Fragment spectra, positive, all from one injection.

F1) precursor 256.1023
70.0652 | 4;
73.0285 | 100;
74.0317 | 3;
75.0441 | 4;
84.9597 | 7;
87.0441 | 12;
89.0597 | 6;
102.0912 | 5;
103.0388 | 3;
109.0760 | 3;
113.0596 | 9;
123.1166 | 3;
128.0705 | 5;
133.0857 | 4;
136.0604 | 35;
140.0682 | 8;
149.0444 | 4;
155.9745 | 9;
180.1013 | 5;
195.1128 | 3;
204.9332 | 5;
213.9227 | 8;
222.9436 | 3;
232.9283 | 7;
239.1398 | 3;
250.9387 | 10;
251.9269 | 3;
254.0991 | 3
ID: Composition C8H18NO8+; not identified further. Confidence 0.94. It comes off at 39 s.
Peak formulas, by exact mass: 133.0857 C6H13O3+ loss of C2H5NO5; 113.0596 C6H9O2+ loss of C2H9NO6; 89.0597 C4H9O2+ loss of C4H9NO6; 87.0441 C4H7O2+ loss of C4H11NO6; 73.0285 C3H5O2+ loss of C5H13NO6

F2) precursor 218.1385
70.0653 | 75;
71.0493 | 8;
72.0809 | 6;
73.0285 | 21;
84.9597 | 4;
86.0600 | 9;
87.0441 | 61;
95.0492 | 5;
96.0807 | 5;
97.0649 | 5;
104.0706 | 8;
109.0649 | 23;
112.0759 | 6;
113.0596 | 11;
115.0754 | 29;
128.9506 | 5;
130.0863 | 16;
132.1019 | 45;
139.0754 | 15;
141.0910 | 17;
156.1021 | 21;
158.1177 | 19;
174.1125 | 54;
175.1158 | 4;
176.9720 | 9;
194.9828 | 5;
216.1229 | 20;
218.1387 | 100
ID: Composition C10H20NO4+; not identified further. Confidence 1.00. It comes off at 42 s.
Peak formulas, by exact mass: 218.1387 precursor; 174.1125 C8H16NO3+ loss of C2H4O; 158.1177 C8H16NO2+ loss of C2H4O2; 156.1021 C8H14NO2+ loss of C2H6O2; 141.0910 C8H13O2+ loss of C2H7NO2; 139.0754 C8H11O2+ loss of C2H9NO2; 132.1019 C6H14NO2+ loss of C4H6O2; 130.0863 C6H12NO2+ loss of C4H8O2; 115.0754 C6H11O2+ loss of C4H9NO2; 113.0596 C6H9O2+ loss of C4H11NO2; 112.0759 C6H10NO+ loss of C4H10O3; 109.0649 C7H9O+ loss of C3H11NO3; 104.0706 C4H10NO2+ loss of C6H10O2; 97.0649 C6H9O+ loss of C4H11NO3; 96.0807 C6H10N+ loss of C4H10O4; 95.0492 C6H7O+ loss of C4H13NO3; 87.0441 C4H7O2+ loss of C6H13NO2; 86.0600 C4H8NO+ loss of C6H12O3; 73.0285 C3H5O2+ loss of C7H15NO2; 72.0809 C4H10N+ loss of C6H10O4; 71.0493 C4H7O+ loss of C6H13NO3; 70.0653 C4H8N+ loss of C6H12O4

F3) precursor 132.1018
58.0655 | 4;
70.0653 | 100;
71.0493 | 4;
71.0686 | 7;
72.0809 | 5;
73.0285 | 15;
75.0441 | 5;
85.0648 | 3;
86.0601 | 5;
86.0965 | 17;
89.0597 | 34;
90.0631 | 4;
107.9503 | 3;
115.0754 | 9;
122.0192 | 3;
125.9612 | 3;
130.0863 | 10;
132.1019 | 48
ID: Composition C6H14NO2+; not identified further. Confidence 1.00. It comes off at 44 s.
Peak formulas, by exact mass: 132.1019 precursor; 115.0754 C6H11O2+ loss of NH3; 89.0597 C4H9O2+ loss of C2H5N; 86.0965 C5H12N+ loss of CH2O2; 86.0601 C4H8NO+ loss of C2H6O; 75.0441 C3H7O2+ loss of C3H7N; 73.0285 C3H5O2+ loss of C3H9N; 72.0809 C4H10N+ loss of C2H4O2; 70.0653 C4H8N+ loss of C2H6O2; 58.0655 C3H8N+ loss of C3H6O2

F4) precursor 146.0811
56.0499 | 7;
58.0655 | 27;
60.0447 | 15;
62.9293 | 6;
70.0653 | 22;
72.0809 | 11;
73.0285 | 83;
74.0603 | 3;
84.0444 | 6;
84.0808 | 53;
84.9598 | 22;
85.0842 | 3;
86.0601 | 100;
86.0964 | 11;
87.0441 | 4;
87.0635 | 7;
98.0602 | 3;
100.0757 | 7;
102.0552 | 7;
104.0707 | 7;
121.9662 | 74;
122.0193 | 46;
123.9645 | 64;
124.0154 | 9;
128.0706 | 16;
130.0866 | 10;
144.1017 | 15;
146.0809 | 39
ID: Composition C6H12NO3+; not identified further. Confidence 0.98. It comes off at 57 s.
Peak formulas, by exact mass: 146.0809 precursor; 128.0706 C6H10NO2+ loss of H2O; 104.0707 C4H10NO2+ loss of C2H2O; 102.0552 C4H8NO2+ loss of C2H4O; 100.0757 C5H10NO+ loss of CH2O2; 87.0441 C4H7O2+ loss of C2H5NO; 86.0601 C4H8NO+ loss of C2H4O2; 84.0808 C5H10N+ loss of CH2O3; 84.0444 C4H6NO+ loss of C2H6O2; 73.0285 C3H5O2+ loss of C3H7NO; 72.0809 C4H10N+ loss of C2H2O3; 70.0653 C4H8N+ loss of C2H4O3; 60.0447 C2H6NO+ loss of C4H6O2; 58.0655 C3H8N+ loss of C3H4O3; 56.0499 C3H6N+ loss of C3H6O3

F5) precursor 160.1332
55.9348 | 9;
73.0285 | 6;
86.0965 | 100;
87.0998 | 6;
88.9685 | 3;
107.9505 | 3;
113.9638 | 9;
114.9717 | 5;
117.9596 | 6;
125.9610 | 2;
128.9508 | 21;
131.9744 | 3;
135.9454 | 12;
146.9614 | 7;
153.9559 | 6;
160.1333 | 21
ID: Composition C8H18NO2+; not identified further. Confidence 0.99. It comes off at 70 s.
Peak formulas, by exact mass: 160.1333 precursor; 86.0965 C5H12N+ loss of C3H6O2; 73.0285 C3H5O2+ loss of C5H13N

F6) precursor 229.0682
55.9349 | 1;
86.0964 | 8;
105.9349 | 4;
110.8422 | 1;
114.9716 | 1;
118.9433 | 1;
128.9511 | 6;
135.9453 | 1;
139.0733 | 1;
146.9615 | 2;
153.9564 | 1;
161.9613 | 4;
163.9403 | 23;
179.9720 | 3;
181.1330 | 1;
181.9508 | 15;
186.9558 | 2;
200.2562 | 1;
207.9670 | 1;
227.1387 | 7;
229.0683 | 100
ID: Not annotated. It comes off at 75 s.

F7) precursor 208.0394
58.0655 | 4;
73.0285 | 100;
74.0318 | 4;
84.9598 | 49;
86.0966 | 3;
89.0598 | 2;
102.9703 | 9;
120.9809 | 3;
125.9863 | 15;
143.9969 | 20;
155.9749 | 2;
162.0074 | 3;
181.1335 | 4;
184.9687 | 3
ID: No confident match or formula. It comes off at 78 s.

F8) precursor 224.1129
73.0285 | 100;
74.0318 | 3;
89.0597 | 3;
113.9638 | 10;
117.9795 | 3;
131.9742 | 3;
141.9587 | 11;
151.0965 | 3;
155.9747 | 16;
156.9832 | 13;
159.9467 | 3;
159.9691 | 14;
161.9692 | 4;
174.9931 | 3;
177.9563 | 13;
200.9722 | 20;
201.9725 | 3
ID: Likely formula C8H14O6 ([M+NH4]+, ion C8H18NO6+). Confidence 0.95. It comes off at 88 s.
Peak formulas, by exact mass: 73.0285 C3H5O2+ loss of C5H13NO4
Chance of each structure for C8H14O6 [M+NH4]+: 2-[2-(2-formyloxyethoxy)ethoxy]ethyl formate, O=COCCOCCOCCOC=O 0.18; 2-[2-(1,3-dioxolan-2-yloxy)ethoxy]-1,3-dioxolane, C1COC(OCCOC2OCCO2)O1 0.07; something else 0.75

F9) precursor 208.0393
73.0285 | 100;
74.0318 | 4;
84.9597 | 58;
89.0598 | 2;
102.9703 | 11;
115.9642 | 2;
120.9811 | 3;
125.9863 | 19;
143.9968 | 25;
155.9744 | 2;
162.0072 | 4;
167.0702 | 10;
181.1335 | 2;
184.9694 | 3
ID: Unassigned. It comes off at 91 s.

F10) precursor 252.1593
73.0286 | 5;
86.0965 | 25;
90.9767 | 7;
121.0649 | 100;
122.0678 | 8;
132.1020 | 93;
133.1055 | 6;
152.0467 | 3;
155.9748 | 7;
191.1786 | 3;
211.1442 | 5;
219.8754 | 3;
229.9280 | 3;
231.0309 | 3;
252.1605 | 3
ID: Likely formula C14H21NO3 ([M+H]+, ion C14H22NO3+). Likely class: Carboxylic acids and derivatives. Confidence 0.97. It comes off at 112 s.
Peak formulas, by exact mass: 252.1605 precursor; 132.1020 C6H14NO2+ loss of C8H8O; 121.0649 C8H9O+ loss of C6H13NO2; 86.0965 C5H12N+ loss of C9H10O3; 73.0286 C3H5O2+ loss of C11H17NO

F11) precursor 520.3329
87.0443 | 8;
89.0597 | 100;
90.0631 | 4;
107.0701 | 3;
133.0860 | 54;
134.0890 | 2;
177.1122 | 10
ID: C22H46O12, seen as [M+NH4]+. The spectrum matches undecaethylene glycol, O(CCO)CCOCCOCCOCCOCCOCCOCCOCCOCCOCCO (MSI level 2). It comes off at 112 s.
Peak formulas, by exact mass: 177.1122 C8H17O4+ (*CCOCCOCCOCCO); 133.0860 C6H13O3+ (*CCOCCOCCO); 89.0597 C4H9O2+ (*CCOCCO); 87.0443 C4H7O2+

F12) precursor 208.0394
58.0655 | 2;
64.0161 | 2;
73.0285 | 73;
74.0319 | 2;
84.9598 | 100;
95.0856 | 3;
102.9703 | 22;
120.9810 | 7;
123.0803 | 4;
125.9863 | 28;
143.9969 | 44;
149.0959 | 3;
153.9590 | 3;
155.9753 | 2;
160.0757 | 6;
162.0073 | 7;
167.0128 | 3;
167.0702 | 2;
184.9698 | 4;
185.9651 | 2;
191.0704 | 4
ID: No annotation. It comes off at 117 s.

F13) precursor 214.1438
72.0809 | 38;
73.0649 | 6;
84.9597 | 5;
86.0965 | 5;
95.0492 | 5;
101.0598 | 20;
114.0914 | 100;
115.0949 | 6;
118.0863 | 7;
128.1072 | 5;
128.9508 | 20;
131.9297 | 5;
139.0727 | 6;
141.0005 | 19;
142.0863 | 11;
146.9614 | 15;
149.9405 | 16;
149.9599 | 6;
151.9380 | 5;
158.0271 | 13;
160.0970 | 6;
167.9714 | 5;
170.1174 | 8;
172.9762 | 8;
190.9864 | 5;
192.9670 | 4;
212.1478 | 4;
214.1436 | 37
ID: Composition C11H20NO3+; not identified further. Confidence 0.95. It comes off at 120 s.
Peak formulas, by exact mass: 214.1436 precursor; 170.1174 C9H16NO2+ loss of C2H4O; 160.0970 C7H14NO3+ loss of C4H6; 142.0863 C7H12NO2+ loss of C4H8O; 128.1072 C7H14NO+ loss of C4H6O2; 118.0863 C5H12NO2+ loss of C6H8O; 114.0914 C6H12NO+ loss of C5H8O2; 101.0598 C5H9O2+ loss of C6H11NO; 95.0492 C6H7O+ loss of C5H13NO2; 86.0965 C5H12N+ loss of C6H8O3; 73.0649 C4H9O+ loss of C7H11NO2; 72.0809 C4H10N+ loss of C7H10O3

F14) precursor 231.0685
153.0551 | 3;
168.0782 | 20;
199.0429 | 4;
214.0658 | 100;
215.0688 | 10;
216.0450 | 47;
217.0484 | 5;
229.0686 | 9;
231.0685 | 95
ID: Likely formula C10H14O4S ([M+H]+, ion C10H15O4S+). Confidence 0.97. It comes off at 130 s.
Peak formulas, by exact mass: 231.0685 precursor; 216.0450 C9H12O4S+•; 214.0658 C10H14O3S+•; 199.0429 C9H11O3S+ loss of CH4O; 168.0782 C9H12O3+•
Chance of each structure for C10H14O4S [M+H]+: 1,2,3-trimethoxy-5-methylsulfinylbenzene, COc1cc(S(C)=O)cc(OC)c1OC 0.14; COc1cc(OC)c([S+](C)[O-])cc1OC (in silico) 0.09; COc1cc([S+](C)[O-])c(C)c(O)c1OC (in silico) 0.03; something else 0.74

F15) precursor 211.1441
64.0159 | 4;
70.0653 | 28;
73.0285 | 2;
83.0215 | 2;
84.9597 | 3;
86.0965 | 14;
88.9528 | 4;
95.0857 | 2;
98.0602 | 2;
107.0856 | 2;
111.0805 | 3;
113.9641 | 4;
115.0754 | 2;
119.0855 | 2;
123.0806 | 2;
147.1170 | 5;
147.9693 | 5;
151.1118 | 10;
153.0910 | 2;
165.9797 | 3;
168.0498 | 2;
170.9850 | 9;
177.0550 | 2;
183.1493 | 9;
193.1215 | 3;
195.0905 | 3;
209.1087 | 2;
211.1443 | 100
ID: Composition C11H19N2O2+; not identified further. Likely class: Carboxylic acids and derivatives. Confidence 0.98. It comes off at 135 s.
Peak formulas, by exact mass: 211.1443 precursor; 183.1493 C10H19N2O+ loss of CO; 153.0910 C9H13O2+ loss of C2H6N2; 151.1118 C10H15O+ loss of CH4N2O; 123.0806 C8H11O+ loss of C3H8N2O; 119.0855 C9H11+ loss of C2H8N2O2; 115.0754 C6H11O2+ loss of C5H8N2; 111.0805 C7H11O+ loss of C4H8N2O; 107.0856 C8H11+ loss of C3H8N2O2; 98.0602 C5H8NO+ loss of C6H11NO; 95.0857 C7H11+ loss of C4H8N2O2; 86.0965 C5H12N+ loss of C6H7NO2; 73.0285 C3H5O2+ loss of C8H14N2; 70.0653 C4H8N+ loss of C7H11NO2
Chance of each structure for C11H18N2O2 [M+H]+: Cyclo(proline-leucine), CC(C)CC1NC(=O)C2CCCN2C1=O 0.26; something else 0.74

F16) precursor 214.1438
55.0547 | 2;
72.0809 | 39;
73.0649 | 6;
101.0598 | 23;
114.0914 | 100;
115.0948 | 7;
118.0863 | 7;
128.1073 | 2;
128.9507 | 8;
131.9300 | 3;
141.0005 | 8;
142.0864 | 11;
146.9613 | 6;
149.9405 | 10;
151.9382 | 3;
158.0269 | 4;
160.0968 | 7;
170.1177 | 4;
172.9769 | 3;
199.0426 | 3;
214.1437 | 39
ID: Composition C11H20NO3+; not identified further. Confidence 0.95. It comes off at 140 s.
Peak formulas, by exact mass: 214.1437 precursor; 160.0968 C7H14NO3+ loss of C4H6; 142.0864 C7H12NO2+ loss of C4H8O; 118.0863 C5H12NO2+ loss of C6H8O; 114.0914 C6H12NO+ loss of C5H8O2; 101.0598 C5H9O2+ loss of C6H11NO; 73.0649 C4H9O+ loss of C7H11NO2; 72.0809 C4H10N+ loss of C7H10O3

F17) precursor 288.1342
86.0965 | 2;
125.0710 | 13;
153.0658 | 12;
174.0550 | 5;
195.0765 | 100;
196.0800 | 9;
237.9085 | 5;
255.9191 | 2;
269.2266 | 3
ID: Composition C15H18N3O3+; not identified further. Confidence 1.00. It comes off at 146 s.
Peak formulas, by exact mass: 195.0765 C9H11N2O3+ loss of C6H7N; 174.0550 C10H8NO2+ loss of C5H10N2O; 153.0658 C7H9N2O2+ loss of C8H9NO; 125.0710 C6H9N2O+ loss of C9H9NO2

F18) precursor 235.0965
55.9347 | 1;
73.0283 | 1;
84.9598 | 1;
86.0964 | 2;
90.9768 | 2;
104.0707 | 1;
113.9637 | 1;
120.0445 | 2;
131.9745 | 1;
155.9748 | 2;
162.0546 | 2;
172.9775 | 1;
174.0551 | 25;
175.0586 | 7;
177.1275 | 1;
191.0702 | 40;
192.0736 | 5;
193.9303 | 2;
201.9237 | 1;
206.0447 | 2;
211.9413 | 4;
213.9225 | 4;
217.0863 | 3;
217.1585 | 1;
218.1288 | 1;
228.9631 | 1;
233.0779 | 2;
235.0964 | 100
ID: Composition C13H15O4+; not identified further. Confidence 0.97. It comes off at 148 s.
Peak formulas, by exact mass: 235.0964 precursor; 217.0863 C13H13O3+ loss of H2O; 191.0702 C11H11O3+ loss of C2H4O

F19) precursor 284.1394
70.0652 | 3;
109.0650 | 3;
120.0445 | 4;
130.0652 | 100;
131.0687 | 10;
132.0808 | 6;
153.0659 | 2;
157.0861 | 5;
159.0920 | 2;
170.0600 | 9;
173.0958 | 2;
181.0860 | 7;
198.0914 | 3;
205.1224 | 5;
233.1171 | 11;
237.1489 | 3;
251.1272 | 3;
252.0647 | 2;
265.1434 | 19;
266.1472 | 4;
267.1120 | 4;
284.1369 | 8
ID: Tentative: cyclo(L-Trp-L-Pro) (C16H17N3O2, [M+H]+), O=C1NC(Cc2c[nH]c3ccccc23)C(=O)N2CCCC12, or a close isomer. Compound class: Organic acids and derivatives / Carboxylic acids and derivatives. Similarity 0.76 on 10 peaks. It comes off at 151 s.
Peak formulas, by exact mass: 284.1369 precursor; 170.0600 C11H8NO+ loss of C5H10N2O; 159.0920 C10H11N2+ loss of C6H7NO2; 153.0659 C7H9N2O2+ loss of C9H9N; 132.0808 C9H10N+ loss of C7H8N2O2; 130.0652 C9H8N+ loss of C7H10N2O2

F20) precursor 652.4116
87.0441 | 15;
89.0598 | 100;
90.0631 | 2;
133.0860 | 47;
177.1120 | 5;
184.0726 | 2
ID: Tentative: HO-PEG14-OH (C28H58O15, [M+NH4]+), C(COCCOCCOCCOCCOCCOCCOCCOCCOCCOCCO)OCCOCCOCCO, or a close isomer. It comes off at 151 s.
Peak formulas, by exact mass: 177.1120 C8H17O4+; 133.0860 C6H13O3+; 89.0598 C4H9O2+; 87.0441 C4H7O2+

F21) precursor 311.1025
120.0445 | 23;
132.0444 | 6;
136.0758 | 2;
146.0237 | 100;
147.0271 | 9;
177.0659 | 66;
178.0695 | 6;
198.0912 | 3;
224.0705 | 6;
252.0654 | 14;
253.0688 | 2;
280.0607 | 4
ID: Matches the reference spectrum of Cyclopenol. Formula C17H14N2O4, ion [M+H]+, structure CN1C(=O)c2ccccc2NC(=O)C12OC2c1cccc(O)c1. Class: Organoheterocyclic compounds > Benzodiazepines. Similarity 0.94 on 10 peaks. It comes off at 151 s.
Peak formulas, by exact mass: 280.0607 C16H10NO4+ loss of CH5N; 252.0654 C15H10NO3+ loss of C2H5NO; 224.0705 C14H10NO2+ loss of C3H5NO2; 198.0912 C13H12NO+ loss of C4H3NO3; 177.0659 C9H9N2O2+ loss of C8H6O2; 136.0758 C8H10NO+ loss of C9H5NO3; 132.0444 C8H6NO+ loss of C9H9NO3; 120.0445 C7H6NO+ loss of C10H9NO3

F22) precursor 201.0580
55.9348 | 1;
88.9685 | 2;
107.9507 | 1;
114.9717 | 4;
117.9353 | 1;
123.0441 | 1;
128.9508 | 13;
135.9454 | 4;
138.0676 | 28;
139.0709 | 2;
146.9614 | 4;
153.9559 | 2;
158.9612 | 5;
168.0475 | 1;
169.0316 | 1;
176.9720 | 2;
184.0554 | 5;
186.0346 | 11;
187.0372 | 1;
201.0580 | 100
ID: Likely formula C9H12O3S ([M+H]+, ion C9H13O3S+). Confidence 0.95. It comes off at 151 s.
Peak formulas, by exact mass: 201.0580 precursor; 186.0346 C8H10O3S+•; 184.0554 C9H12O2S+•; 138.0676 C8H10O2+•; 123.0441 C7H7O2+ loss of C2H6OS; 88.9685 C2HO2S+ loss of C7H12O
Chance of each structure for C9H12O3S [M+H]+: 1,2-dimethoxy-4-methylsulfinylbenzene, COc1ccc(S(C)=O)cc1OC 0.28; something else 0.72

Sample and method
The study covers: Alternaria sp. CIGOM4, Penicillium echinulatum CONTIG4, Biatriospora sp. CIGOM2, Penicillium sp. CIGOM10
Acquired on: Q Exactive Plus
Run details: material: rice culture organic extract
Title: CIGOM SELECTED 15 g 20210726 MASSIVE
